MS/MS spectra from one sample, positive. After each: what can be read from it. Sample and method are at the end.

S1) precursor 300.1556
70.065;100% C4H8N+
211.108;64% C10H15N2O3+ (loss of C3H7NO2)
141.102;50% C7H13N2O+
116.071;48% C5H10NO2+
169.097;45% C8H13N2O2+
86.097;26% C5H12N+
157.134;14% C8H17N2O+
300.156;10% C13H22N3O5+ precursor
84.081;10% C5H10N+
185.129;7% C9H17N2O2+
187.108;7% C8H15N2O3+
203.139;6% C9H19N2O3+ (loss of C4H3NO2)
72.081;6% C4H10N+
173.129;6% C8H17N2O2+
ID: Ion formula C13H22N3O5+; adduct and structure open. This ion alone may not settle the call. Confidence 0.96. Elutes at 5.9 min. Energy setting: 30.

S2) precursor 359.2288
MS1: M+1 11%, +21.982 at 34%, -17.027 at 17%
86.097;100% C5H12N+
189.124;64% C8H17N2O3+
72.081;47% C4H10N+
171.113;35% C8H15N2O2+
143.118;23% C7H15N2O+
70.065;18% C4H8N+
84.081;17% C5H10N+
157.134;13% C8H17N2O+
284.196;12% C14H26N3O3+ (loss of C2H5NO2)
129.102;11% C6H13N2O+
185.129;9% C9H17N2O2+
260.160;9% C11H22N3O4+ (loss of C5H9NO)
120.081;8% C8H10N+
84.045;7% C4H6NO+
ID: Likely formula C16H30N4O5 ([M+H]+, ion C16H31N4O5+). Class: Polypeptides. Confidence 0.95. Elutes at 5.9 min. Energy setting: 30.

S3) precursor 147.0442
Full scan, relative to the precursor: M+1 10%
147.044;100% C9H7O2+ precursor
119.049;92% C8H7O+ (loss of CO)
91.055;24% C7H7+ (loss of C2O2)
ID: Ion formula C9H7O2+; adduct and structure open. May be an in-source fragment. Confidence 1.00. Elutes at 5.9 min. Energy setting: 30.

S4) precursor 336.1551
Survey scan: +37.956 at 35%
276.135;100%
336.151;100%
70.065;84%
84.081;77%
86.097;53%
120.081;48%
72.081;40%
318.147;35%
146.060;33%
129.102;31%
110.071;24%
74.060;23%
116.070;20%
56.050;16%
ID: No confident match or formula. Elutes at 5.9 min. Energy setting: 30.

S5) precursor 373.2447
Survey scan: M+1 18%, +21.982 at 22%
86.097;100% C5H12N+
203.139;47% C9H19N2O3+
72.081;34% C4H10N+
143.118;28% C7H15N2O+
171.113;27% C8H15N2O2+
70.065;19% C4H8N+
181.050;18% C9H9O4+
284.196;16%
84.081;14% C5H10N+
157.134;7% C8H17N2O+
239.176;7% C13H23N2O2+
116.071;6% C5H10NO2+
129.102;6% C6H13N2O+
84.045;5% C4H6NO+
ID: Likely formula C17H32N4O5 ([M+H]+, ion C17H33N4O5+). Class: Polypeptides. Confidence 0.96. Elutes at 6.0 min. Energy setting: 30.
Possible structures for C17H32N4O5 [M+H]+ (probability): CCC(C)C(NC(=O)C(C)NC(=O)C(N)C(C)C)C(=O)NC(C)C(=O)O 8% | CCC(C)C(NC(=O)C(NC(=O)C(C)N)C(C)C)C(=O)NC(C)C(=O)O 6% | CCC(C)C(NC(=O)CN)C(=O)NC(CC(C)C)C(=O)NC(C)C(=O)O 5% | other 81%

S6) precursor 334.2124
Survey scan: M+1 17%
334.213;100% C18H28N3O3+ precursor
70.065;48% C4H8N+
86.097;44% C5H12N+
204.102;41% C12H14NO2+
116.071;35% C5H10NO2+
187.108;27% C8H15N2O3+
317.187;27% C18H25N2O3+ (loss of NH3)
72.081;26% C4H10N+
147.044;25% C9H7O2+
84.081;20% C5H10N+
120.081;20% C8H10N+
110.071;14% C5H8N3+
188.177;13% C9H22N3O+
316.165;7%
ID: Likely formula C18H27N3O3 ([M+H]+, ion C18H28N3O3+). Confidence 0.93. Elutes at 6.0 min. Energy setting: 30.
Possible structures for C18H27N3O3 [M+H]+ (probability): CC(=O)NCCCCNCCCNC(=O)C=Cc1ccc(O)cc1 (in silico) 12% | CC(=O)NCCCNCCCCNC(=O)C=Cc1ccc(O)cc1 (in silico) 8% | other 80%

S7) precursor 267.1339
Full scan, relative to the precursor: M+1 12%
267.134;100% C13H19N2O4+ precursor
221.129;33% C12H17N2O2+ (loss of CH2O2)
96.045;8% C5H6NO+
86.097;3% C5H12N+
84.081;3% C5H10N+
136.039;2% C7H6NO2+
210.980;2%
69.070;2% C5H9+
95.086;2% C7H11+
81.070;1% C6H9+
57.070;1% C4H9+
120.081;1% C8H10N+
71.086;1% C5H11+
ID: Likely formula C13H18N2O4 ([M+H]+, ion C13H19N2O4+). Class: Carboxylic acids and derivatives. Confidence 0.74. Elutes at 6.0 min. Energy setting: 30.
Possible structures for C13H18N2O4 [M+H]+ (probability): 4-methyl-2-[(2-pyridin-3-yloxyacetyl)amino]pentanoic acid, CC(C)CC(NC(=O)COc1cccnc1)C(=O)O 24% | other 76%

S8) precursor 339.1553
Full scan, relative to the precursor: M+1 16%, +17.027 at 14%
100.076;100% C5H10NO+
339.156;79% C16H23N2O6+ precursor
146.081;78% C6H12NO3+
86.097;75% C5H12N+
70.065;66% C4H8N+
84.081;56% C5H10N+
293.151;43% C15H21N2O4+ (loss of CH2O2)
120.081;40% C8H10N+
321.147;28%
72.081;27% C4H10N+
116.070;24% C5H10NO2+
110.071;13%
177.055;13% C10H9O3+
166.086;13% C9H12NO2+
ID: Likely formula C16H22N2O6 ([M+H]+, ion C16H23N2O6+). Class: Carboxylic acids and derivatives. Confidence 0.97. Elutes at 6.0 min. Energy setting: 30.

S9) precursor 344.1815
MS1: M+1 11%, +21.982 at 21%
116.071;100% C5H10NO2+
70.065;80% C4H8N+
86.097;56% C5H12N+
185.092;47% C8H13N2O3+
72.081;31% C4H10N+
74.060;27% C3H8NO+
344.183;23% C15H26N3O6+ precursor
213.087;21% C9H13N2O4+
327.202;19%
89.060;18% C4H9O2+
132.066;18% C5H10NO3+
201.124;18% C9H17N2O3+
84.081;13% C5H10N+
229.154;12% C11H21N2O3+
ID: Likely formula C15H25N3O6 ([M+H]+, ion C15H26N3O6+). Confidence 0.99. Elutes at 6.1 min. Energy setting: 30.

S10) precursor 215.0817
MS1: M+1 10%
215.082;100% C12H11N2O2+ precursor
169.076;68% C11H9N2+ (loss of CH2O2)
198.150;3%
ID: Likely formula C12H10N2O2 ([M+H]+, ion C12H11N2O2+). Confidence 0.84. Elutes at 6.1 min. Energy setting: 30.
Possible structures for C12H10N2O2 [M+H]+ (probability): 4,9-dihydro-3H-pyrido[3,4-b]indole-3-carboxylic acid, O=C(O)C1Cc2c([nH]c3ccccc23)C=N1 18% | O=C(O)C1=C2N=c3ccccc3=C2CCN1 (in silico) 3% | other 79%

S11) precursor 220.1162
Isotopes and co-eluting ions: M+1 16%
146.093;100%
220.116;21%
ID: No annotation. Elutes at 6.1 min. Energy setting: 30.

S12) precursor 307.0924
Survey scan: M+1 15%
261.087;100% C13H13N2O4+ (loss of CH2O2)
157.076;99% C10H9N2+
158.060;85% C10H8NO+
175.087;76% C10H11N2O+
130.065;49% C9H8N+
289.082;43% C14H13N2O5+ (loss of H2O)
307.092;27% C14H15N2O6+ precursor
243.076;19% C13H11N2O3+ (loss of CH2O2 + H2O)
203.082;16% C11H11N2O2+
70.065;12% C4H8N+
201.066;11% C11H9N2O2+
86.097;10%
271.071;10% C14H11N2O4+ (loss of 2 H2O)
84.081;9% C5H10N+
ID: Likely formula C14H14N2O6 ([M+H]+, ion C14H15N2O6+). Confidence 0.96. Elutes at 6.1 min. Energy setting: 30.

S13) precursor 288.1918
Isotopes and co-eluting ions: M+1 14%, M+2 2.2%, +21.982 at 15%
143.118;100% C7H15N2O+
171.113;40% C8H15N2O2+
86.097;27% C5H12N+
75.055;12% C2H7N2O+
118.086;10% C5H12NO2+
72.081;9% C4H10N+
ID: Likely formula C13H25N3O4 ([M+H]+, ion C13H26N3O4+). Confidence 0.98. Elutes at 6.1 min. Energy setting: 30.
Possible structures for C13H25N3O4 [M+H]+ (probability): Gly-Ile-Val, CCC(C)C(NC(=O)CN)C(=O)NC(C(=O)O)C(C)C 23% | Gly-Leu-Val, CC(C)CC(NC(=O)CN)C(=O)NC(C(=O)O)C(C)C 7% | other 70%

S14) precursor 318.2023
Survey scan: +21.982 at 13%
173.129;100% C8H17N2O2+
201.123;46% C9H17N2O3+
86.097;33% C5H12N+
60.045;7% C2H6NO+
87.056;6% C3H7N2O+
128.107;6% C7H14NO+
84.081;5% C5H10N+
72.081;5% C4H10N+
ID: Likely formula C14H27N3O5 ([M+H]+, ion C14H28N3O5+). Class: Carboxylic acids and derivatives. Confidence 0.98. Elutes at 6.1 min. Energy setting: 30.
Possible structures for C14H27N3O5 [M+H]+ (probability): Ser-Ile-Val, CCC(C)C(NC(=O)C(N)CO)C(=O)NC(C(=O)O)C(C)C 35% | Ser-Leu-Val, CC(C)CC(NC(=O)C(N)CO)C(=O)NC(C(=O)O)C(C)C 11% | other 54%

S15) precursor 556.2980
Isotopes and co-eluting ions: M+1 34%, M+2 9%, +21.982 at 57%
213.123;100% C10H17N2O3+
70.065;35% C4H8N+
72.081;15% C4H10N+
74.060;10% C3H8NO+
116.070;10% C5H10NO2+
227.103;9% C10H15N2O4+
209.092;9% C10H13N2O3+
326.171;9% C15H24N3O5+
344.182;6% C15H26N3O6+
86.097;4% C5H12N+
ID: Likely formula C25H41N5O9 ([M+H]+, ion C25H42N5O9+). Class: Polypeptides. Confidence 0.99. Elutes at 6.1 min. Energy setting: 30.
Possible structures for C25H41N5O9 [M+H]+ (probability): CC(=O)NC(C(=O)NC(C(=O)NC(C(=O)N1CCCC1C(=O)N1CCCC1C(=O)O)C(C)C)C(C)O)C(C)O (in silico) 20% | other 80%

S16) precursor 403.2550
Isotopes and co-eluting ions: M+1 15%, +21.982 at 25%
86.097;100% C5H12N+
203.139;51% C9H19N2O3+
296.196;29% C15H26N3O3+
72.081;28% C4H10N+
70.065;18% C4H8N+
201.123;16% C9H17N2O3+
173.129;14% C8H17N2O2+
187.144;14% C9H19N2O2+
84.081;13% C5H10N+
183.113;11% C9H15N2O2+
215.140;9% C10H19N2O3+
74.060;6% C3H8NO+
129.103;5% C6H13N2O+
110.071;5% C5H8N3+
ID: Likely formula C18H34N4O6 ([M+H]+, ion C18H35N4O6+). Class: Polypeptides. Confidence 0.98. Elutes at 6.1 min. Energy setting: 30.

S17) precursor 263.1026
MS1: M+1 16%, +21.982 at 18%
157.076;100% C10H9N2+
116.071;69% C5H10NO2+
175.087;67% C10H11N2O+ (loss of C3H4O3)
120.081;56% C8H10N+
221.092;36% C11H13N2O3+ (loss of C2H2O)
203.082;33% C11H11N2O2+ (loss of C2H4O2)
245.092;26% C13H13N2O3+ (loss of H2O)
263.103;23% C13H15N2O4+ precursor
217.097;16% C12H13N2O2+ (loss of CH2O2)
158.060;14% C10H8NO+
70.065;9% C4H8N+
130.065;9% C9H8N+
ID: Ion formula C13H15N2O4+; adduct and structure open. Confidence 0.92. Elutes at 6.2 min. Energy setting: 30.
Possible structures for C13H14N2O4 [M+H]+ (probability): CC(=O)N1C(C(=O)O)CC2(O)c3ccccc3NC12 16% | other 84%

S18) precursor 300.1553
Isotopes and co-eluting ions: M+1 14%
211.108;100% C10H15N2O3+ (loss of C3H7NO2)
141.102;44% C7H13N2O+
86.097;16% C5H12N+
300.157;14% C13H22N3O5+ precursor
169.097;8% C8H13N2O2+
90.055;6% C3H8NO2+
70.065;6% C4H8N+
84.081;4% C5H10N+
282.144;4%
ID: Likely formula C13H21N3O5 ([M+H]+, ion C13H22N3O5+). Class: Carboxylic acids and derivatives. Confidence 0.85. Elutes at 6.2 min. Energy setting: 30.

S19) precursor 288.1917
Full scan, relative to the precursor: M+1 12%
129.102;100% C6H13N2O+
86.097;73% C5H12N+
157.097;44% C7H13N2O2+
72.081;32% C4H10N+
132.102;29% C6H14NO2+
171.113;11% C8H15N2O2+
288.192;11% C13H26N3O4+ precursor
175.108;6% C7H15N2O3+
203.139;5% C9H19N2O3+ (loss of C4H7NO)
271.165;4% C13H23N2O4+ (loss of NH3)
118.086;4% C5H12NO2+
146.060;4% C9H8NO+
ID: Likely formula C13H25N3O4 ([M+H]+, ion C13H26N3O4+). Class: Carboxylic acids and derivatives. Confidence 0.97. Elutes at 6.2 min. Energy setting: 30.
Possible structures for C13H25N3O4 [M+H]+ (probability): Gly-Val-Leu, CC(C)CC(NC(=O)C(NC(=O)CN)C(C)C)C(=O)O 32% | Gly-Val-Ile, CCC(C)C(NC(=O)C(NC(=O)CN)C(C)C)C(=O)O 7% | other 61%

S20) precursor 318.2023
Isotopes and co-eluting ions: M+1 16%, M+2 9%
159.113;100% C7H15N2O2+
187.108;52% C8H15N2O3+
72.081;19% C4H10N+
86.097;12% C5H12N+
132.102;10% C6H14NO2+
114.091;7% C6H12NO+
87.056;7% C3H7N2O+
60.045;6% C2H6NO+
ID: Likely formula C14H27N3O5 ([M+H]+, ion C14H28N3O5+). Class: Carboxylic acids and derivatives. Confidence 1.00. Elutes at 6.2 min. Energy setting: 30.
Possible structures for C14H27N3O5 [M+H]+ (probability): Ser-Val-Leu, CC(C)CC(NC(=O)C(NC(=O)C(N)CO)C(C)C)C(=O)O 15% | Ser-Val-Ile, CCC(C)C(NC(=O)C(NC(=O)C(N)CO)C(C)C)C(=O)O 12% | other 73%

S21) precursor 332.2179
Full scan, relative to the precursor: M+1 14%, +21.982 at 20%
105.034;100% C7H5O+
173.129;50% C8H17N2O2+
201.123;28% C9H17N2O3+
86.097;16% C5H12N+
72.081;11% C4H10N+
84.081;10% C5H10N+
297.061;10%
279.050;8%
123.044;8% C7H7O2+
101.071;6% C4H9N2O+
74.060;6% C3H8NO+
70.065;5% C4H8N+
101.023;4% C4H5O3+
209.204;4%
ID: Likely formula C15H29N3O5 ([M+H]+, ion C15H30N3O5+). Confidence 0.96. Elutes at 6.3 min. Energy setting: 30.

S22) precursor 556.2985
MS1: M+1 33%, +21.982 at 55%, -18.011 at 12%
213.123;100% C10H17N2O3+
70.065;36% C4H8N+
72.081;17% C4H10N+
116.070;12% C5H10NO2+
326.171;9% C15H24N3O5+
74.060;9% C3H8NO+
209.092;9% C10H13N2O3+
227.103;8% C10H15N2O4+
344.183;6% C15H26N3O6+
230.114;6% C9H16N3O4+
ID: Likely formula C25H41N5O9 ([M+H]+, ion C25H42N5O9+). Class: Polypeptides. Confidence 0.99. Elutes at 6.3 min. Energy setting: 30.
Possible structures for C25H41N5O9 [M+H]+ (probability): CC(=O)NC(C(=O)NC(C(=O)NC(C(=O)N1CCCC1C(=O)N1CCCC1C(=O)O)C(C)C)C(C)O)C(C)O (in silico) 20% | other 80%

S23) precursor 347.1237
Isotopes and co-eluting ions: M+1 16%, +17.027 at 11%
347.123;100% C17H19N2O6+ precursor
329.113;34% C17H17N2O5+ (loss of H2O)
311.102;24% C17H15N2O4+ (loss of 2 H2O)
86.097;18% C5H12N+
301.119;17% C16H17N2O4+ (loss of CH2O2)
120.081;16% C8H10N+
136.076;15% C8H10NO+
283.107;10% C16H15N2O3+ (loss of CH2O2 + H2O)
84.081;10% C5H10N+
211.087;9% C13H11N2O+
70.065;8% C4H8N+
293.090;8% C14H15NO6+•
239.081;8% C14H11N2O2+
72.081;6% C4H10N+
ID: Best ion formula, uncertain: C17H19N2O6+. Confidence 0.69. Elutes at 6.3 min. Energy setting: 30.
Possible structures for C17H18N2O6 [M+H]+ (probability): O=C(O)c1cc2c([nH]c3ccccc32)c(C(O)CC(O)C(O)CO)n1 (in silico) 11% | other 89%

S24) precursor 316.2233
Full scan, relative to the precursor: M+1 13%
86.097;100% C5H12N+
199.181;55% C11H23N2O+
227.176;42% C12H23N2O2+ (loss of C3H7NO2)
203.139;11% C9H19N2O3+
316.228;4%
84.081;4% C5H10N+
ID: Likely formula C15H29N3O4 ([M+H]+, ion C15H30N3O4+). Confidence 0.99. Elutes at 6.3 min. Energy setting: 30.
Possible structures for C15H29N3O4 [M+H]+ (probability): Ile-Ile-Ala, CCC(C)C(N)C(=O)NC(C(=O)NC(C)C(=O)O)C(C)CC 5% | Leu-Leu-Ala, CC(C)CC(N)C(=O)NC(CC(C)C)C(=O)NC(C)C(=O)O 5% | Ile-Leu-Ala, CCC(C)C(N)C(=O)NC(CC(C)C)C(=O)NC(C)C(=O)O 5% | Leu-Ile-Ala, CCC(C)C(NC(=O)C(N)CC(C)C)C(=O)NC(C)C(=O)O 5% | other 80%

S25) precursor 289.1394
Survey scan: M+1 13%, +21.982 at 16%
86.097;100% C5H12N+
132.102;32% C6H14NO2+
201.123;22% C9H17N2O3+ (loss of C3H4O3)
70.029;14% C3H4NO+
158.045;13% C6H8NO4+
243.134;12% C11H19N2O4+ (loss of CH2O2)
88.040;12% C3H6NO2+
247.129;10% C10H19N2O5+ (loss of C2H2O)
289.138;9% C12H21N2O6+ precursor
225.124;7% C11H17N2O3+ (loss of CH2O2 + H2O)
155.118;6% C8H15N2O+
130.050;6% C5H8NO3+
130.123;5% C7H16NO+
271.130;4% C12H19N2O5+ (loss of H2O)
ID: Likely formula C12H20N2O6 ([M+H]+, ion C12H21N2O6+). Class: Carboxylic acids and derivatives. Confidence 1.00. Elutes at 6.3 min. Energy setting: 30.

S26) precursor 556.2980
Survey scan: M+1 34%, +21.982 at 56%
213.123;100% C10H17N2O3+
70.065;32% C4H8N+
72.081;16% C4H10N+
116.071;12% C5H10NO2+
326.171;9% C15H24N3O5+
209.092;9% C10H13N2O3+
227.102;9% C10H15N2O4+
74.060;7% C3H8NO+
344.182;6% C15H26N3O6+
84.081;5% C5H10N+
ID: Likely formula C25H41N5O9 ([M+H]+, ion C25H42N5O9+). Class: Polypeptides. Confidence 0.99. Elutes at 6.4 min. Energy setting: 30.
Possible structures for C25H41N5O9 [M+H]+ (probability): CC(=O)NC(C(=O)NC(C(=O)NC(C(=O)N1CCCC1C(=O)N1CCCC1C(=O)O)C(C)C)C(C)O)C(C)O (in silico) 20% | other 80%

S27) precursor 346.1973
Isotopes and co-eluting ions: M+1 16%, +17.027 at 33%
201.124;100% C9H17N2O3+
86.097;34% C5H12N+
229.119;31% C10H17N2O4+
156.102;9% C8H14NO2+
72.081;8% C4H10N+
141.102;6% C7H13N2O+
118.086;5% C5H12NO2+
84.081;4% C5H10N+
88.040;4% C3H6NO2+
183.113;4% C9H15N2O2+
ID: Likely formula C15H27N3O6 ([M+H]+, ion C15H28N3O6+). Confidence 0.97. Elutes at 6.4 min. Energy setting: 30.
Possible structures for C15H27N3O6 [M+H]+ (probability): Leu-Asp-Val, CC(C)CC(N)C(=O)NC(CC(=O)O)C(=O)NC(C(=O)O)C(C)C 14% | Asp-Leu-Val, CC(C)CC(NC(=O)C(N)CC(=O)O)C(=O)NC(C(=O)O)C(C)C 13% | Asp-Ile-Val, CCC(C)C(NC(=O)C(N)CC(=O)O)C(=O)NC(C(=O)O)C(C)C 8% | Ile-Asp-Val, CCC(C)C(N)C(=O)NC(CC(=O)O)C(=O)NC(C(=O)O)C(C)C 5% | other 60%

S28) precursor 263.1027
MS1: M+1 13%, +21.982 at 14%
157.076;100% C10H9N2+
116.071;91% C5H10NO2+
120.081;73% C8H10N+
175.087;61% C10H11N2O+ (loss of C3H4O3)
221.092;36% C11H13N2O3+ (loss of C2H2O)
203.082;33% C11H11N2O2+ (loss of C2H4O2)
245.092;25% C13H13N2O3+ (loss of H2O)
263.103;20% C13H15N2O4+ precursor
217.097;15% C12H13N2O2+ (loss of CH2O2)
158.060;13% C10H8NO+
70.065;12% C4H8N+
130.065;9% C9H8N+
ID: Likely formula C13H14N2O4 ([M+H]+, ion C13H15N2O4+). Confidence 0.70. Elutes at 6.4 min. Energy setting: 30.
Possible structures for C13H14N2O4 [M+H]+ (probability): CC(=O)N1C(C(=O)O)CC2(O)c3ccccc3NC12 16% | other 84%

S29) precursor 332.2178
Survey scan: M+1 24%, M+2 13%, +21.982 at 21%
187.144;100% C9H19N2O2+
215.139;66% C10H19N2O3+
86.097;30% C5H12N+
101.071;12% C4H9N2O+
74.060;10% C3H8NO+
159.113;8% C7H15N2O2+
72.081;8% C4H10N+
143.118;6% C7H15N2O+
70.065;5% C4H8N+
231.171;4% C11H23N2O3+
ID: Likely formula C15H29N3O5 ([M+H]+, ion C15H30N3O5+). Class: Carboxylic acids and derivatives. Confidence 0.97. Elutes at 6.4 min. Energy setting: 30.
Possible structures for C15H29N3O5 [M+H]+ (probability): Thr-Leu-Val, CC(C)CC(NC(=O)C(N)C(C)O)C(=O)NC(C(=O)O)C(C)C 16% | Thr-Ile-Val, CCC(C)C(NC(=O)C(N)C(C)O)C(=O)NC(C(=O)O)C(C)C 11% | other 73%

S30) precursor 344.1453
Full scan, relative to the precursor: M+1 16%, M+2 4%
298.140;100% C13H20N3O5+ (loss of CH2O2)
70.029;47% C3H4NO+
183.113;43% C9H15N2O2+
86.097;36% C5H12N+
280.129;33% C13H18N3O4+ (loss of CH2O2 + H2O)
344.146;27% C14H22N3O7+ precursor
116.071;23% C5H10NO2+
155.118;22% C8H15N2O+
229.119;11% C10H17N2O4+
115.050;10% C4H7N2O2+
70.065;8% C4H8N+
201.123;8% C9H17N2O3+
212.067;8% C8H10N3O4+
74.024;8% C2H4NO2+
ID: Ion C14H22N3O7+; neutral C14H21N3O7, RDBE 6; structure open. Elutes at 6.4 min. Energy setting: 30.

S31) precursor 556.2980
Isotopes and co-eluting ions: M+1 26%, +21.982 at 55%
213.124;100% C10H17N2O3+
70.065;36% C4H8N+
72.081;16% C4H10N+
116.070;10% C5H10NO2+
227.103;9% C10H15N2O4+
326.171;9% C15H24N3O5+
74.060;8% C3H8NO+
209.092;7% C10H13N2O3+
84.081;6% C5H10N+
86.097;6% C5H12N+
344.182;6% C15H26N3O6+
ID: Likely formula C25H41N5O9 ([M+H]+, ion C25H42N5O9+). Confidence 0.99. Elutes at 6.4 min. Energy setting: 30.
Possible structures for C25H41N5O9 [M+H]+ (probability): CC(=O)NC(C(=O)NC(C(=O)NC(C(=O)N1CCCC1C(=O)N1CCCC1C(=O)O)C(C)C)C(C)O)C(C)O (in silico) 20% | other 80%

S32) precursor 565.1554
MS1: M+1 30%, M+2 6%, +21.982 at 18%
379.081;100%
325.071;66% C18H13O6+
511.125;65% C26H23O11+ (loss of 3 H2O)
349.071;58%
409.093;54%
427.104;51% C22H19O9+
295.060;50% C17H11O5+
469.112;50% C24H21O10+ (loss of C2H8O4)
337.070;45% C19H13O6+
529.133;44%
499.126;40%
481.115;40% C25H21O10+ (loss of CH8O4)
391.080;40%
397.093;38% C21H17O8+
ID: Level 2: Isoschaftoside | C26H28O14 | [M+H]+ | O=c1cc(-c2ccc(O)cc2)oc2c(C3OC(CO)C(O)C(O)C3O)c(O)c(C3OCC(O)C(O)C3O)c(O)c12 The spectrum does not separate it from Schaftoside (O=c1cc(-c2ccc(O)cc2)oc2c(C3OCC(O)C(O)C3O)c(O)c(C3OC(CO)C(O)C(O)C3O)c(O)c12). Class: Phenylpropanoids and polyketides > Flavonoids. Elutes at 6.5 min. Energy setting: 30.

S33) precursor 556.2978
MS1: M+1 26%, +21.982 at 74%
213.124;100% C10H17N2O3+
70.065;38% C4H8N+
72.081;20% C4H10N+
116.071;12% C5H10NO2+
74.060;10% C3H8NO+
227.103;9% C10H15N2O4+
326.171;8% C15H24N3O5+
209.092;8% C10H13N2O3+
344.183;6% C15H26N3O6+
86.097;4% C5H12N+
ID: Likely formula C25H41N5O9 ([M+H]+, ion C25H42N5O9+). Class: Polypeptides. Confidence 0.99. Elutes at 6.5 min. Energy setting: 30.
Possible structures for C25H41N5O9 [M+H]+ (probability): CC(=O)NC(C(=O)NC(C(=O)NC(C(=O)N1CCCC1C(=O)N1CCCC1C(=O)O)C(C)C)C(C)O)C(C)O (in silico) 20% | other 80%

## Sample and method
Instrument: Thermo Q Exactive Orbitrap
Sample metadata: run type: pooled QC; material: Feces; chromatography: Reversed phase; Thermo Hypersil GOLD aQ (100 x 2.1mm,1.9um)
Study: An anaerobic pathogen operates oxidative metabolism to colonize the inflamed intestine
